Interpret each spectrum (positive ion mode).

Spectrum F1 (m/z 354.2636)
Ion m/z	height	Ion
57.0705	18	C4H9+
69.0704	12	C5H9+
74.0970	100
81.0704	21	C6H9+
93.0703	14	C7H9+
95.0859	22	C7H11+
105.0700	11	C8H9+
107.0856	15	C8H11+
109.1012	19	C8H13+
119.0857	32	C9H11+
121.1014	21
133.1013	16
135.1165	15	C10H15+
175.1481	15	C13H19+
Call: Composition C20H36NO4+; not identified further. Confidence 1.00. Retention 8.5 min.

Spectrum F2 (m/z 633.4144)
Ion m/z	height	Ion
57.0705	3
74.0970	36
95.0858	3
107.0860	4	C8H11+
149.0959	4	C10H13O+
163.1117	7	C11H15O+
189.1269	5	C13H17O+
197.1333	4	C15H17+
215.1427	7	C15H19O+
253.1949	6	C19H25+
271.2053	15	C19H27O+
272.2084	3
317.2107	100	C20H29O3+
318.2142	24
Call: Composition C40H57O6+; not identified further. Class: Prenol lipids. Confidence 0.98. Retention 8.5 min.

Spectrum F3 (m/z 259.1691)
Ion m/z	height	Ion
69.0705	14	C5H9+
81.0704	13	C6H9+
83.0861	13	C6H11+
95.0859	11	C7H11+
121.0286	21	C7H5O2+
123.1170	29	C9H15+
159.0805	11	C11H11O+
163.0754	17	C10H11O2+
171.0803	43	C12H11O+
175.0751	11	C11H11O2+
185.0961	16	C13H13O+
201.1639	21	C15H21+
215.1430	19	C15H19O+
259.1693	100	C17H23O2+ precursor
Call: Composition C17H23O2+; not identified further. Confidence 1.00. Retention 8.5 min.

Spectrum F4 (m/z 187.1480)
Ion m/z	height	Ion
81.0704	6	C6H9+
105.0701	13	C8H9+
117.0701	6	C9H9+
119.0857	14	C9H11+
131.0856	17
133.1012	9
143.0854	6	C11H11+
145.1011	100
146.1046	12
147.0804	21
147.1171	6
159.1168	14
172.1244	7
187.1480	59	C14H19+ precursor
Call: Composition C14H19+; not identified further. Confidence 1.00. Retention 8.5 min.

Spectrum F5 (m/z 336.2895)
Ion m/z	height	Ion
57.0705	12	C4H9+
74.0970	100
81.0704	11	C6H9+
93.0703	8	C7H9+
95.0859	12	C7H11+
101.0601	9	C5H9O2+
107.0858	10	C8H11+
109.1014	8	C8H13+
119.0856	15	C9H11+
121.1013	16
133.1011	11
135.1169	10	C10H15+
175.1480	12	C13H19+
321.1820	42
Call: Composition C21H38NO2+; not identified further. Confidence 1.00. Retention 8.5 min.

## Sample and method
Source given for the study: environmental samples
Mass spectrometer: Q Exactive HF
Preparation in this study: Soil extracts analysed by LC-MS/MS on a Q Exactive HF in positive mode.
Material: forest soil
Method: positive mode LC-MS/MS, Q Exactive HF
Setting: forest
Dataset: Tuebingen Forest Soil Meta-Metabolome
Tags: Soil, Meta-Metabolome
